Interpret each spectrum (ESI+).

{"Id": "F1", "Pepmass": 324.2743, "Charge": "1+", "mzs": [307.248, 307.190, 231.195, 207.101, 193.143, 175.133, 173.154, 117.091, 115.112, 115.076, 101.096, 99.081, 97.102], "intensities": [5586, 202, 456, 319, 347, 951, 10000, 5020, 6436, 259, 767, 215, 565], "annotation": ["C16H35O5+", "", "C13H27O3+", "", "", "C9H19O3+", "C10H21O2+", "C6H13O2+", "C7H15O+", "", "C6H13O+", "", "C7H13+"]}
-> C16H38NO5+; most likely C16H34O5 as [M+NH4]+. No structure assigned. Likely class: Organooxygen compounds. Retention time: 536 s.
Ranked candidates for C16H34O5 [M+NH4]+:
- 45% CCCCOCC(C)OCC(C)OCC(C)OCC(C)O
- 16% 3-[3-[3-(3-butoxypropoxy)propoxy]propoxy]propan-1-ol, CCCCOCCCOCCCOCCCOCCCO
- 4% 2-[2-[2-(2-butoxypropoxy)propoxy]propoxy]propan-1-ol, CCCCOC(C)COC(C)COC(C)COC(C)CO
- 35% something else

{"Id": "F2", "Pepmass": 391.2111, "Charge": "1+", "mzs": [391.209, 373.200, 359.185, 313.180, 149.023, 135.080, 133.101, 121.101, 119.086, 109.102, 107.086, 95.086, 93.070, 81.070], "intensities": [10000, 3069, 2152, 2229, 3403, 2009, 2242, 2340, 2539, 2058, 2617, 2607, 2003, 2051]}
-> No annotation. Retention time: 536 s.

{"Id": "F3", "Pepmass": 498.2543, "Charge": "1+", "mzs": [373.186, 261.133, 185.081, 171.102, 157.086, 145.086, 143.070, 127.075, 115.076, 113.096, 99.081, 85.065, 81.070, 79.055], "intensities": [261, 421, 1028, 10000, 1229, 729, 442, 204, 285, 4197, 607, 779, 2856, 455], "annotation": ["", "C12H21O6+", "C9H13O4+", "C9H15O3+", "C8H13O3+", "C7H13O3+", "C7H11O3+", "", "", "C7H13O+", "C6H11O+", "C5H9O+", "C6H9+", "C6H7+"]}
-> C21H40NO12+; most likely C21H36O12 as [M+NH4]+. No structure assigned. Likely class: Carboxylic acids and derivatives. Retention time: 537 s.

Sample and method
Source given for the study: environmental samples
MS platform: Q Exactive
Preparation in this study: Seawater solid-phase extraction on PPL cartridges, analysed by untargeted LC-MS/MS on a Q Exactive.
Extract: PPL solid-phase extraction
Material: coastal sea water DOM
Data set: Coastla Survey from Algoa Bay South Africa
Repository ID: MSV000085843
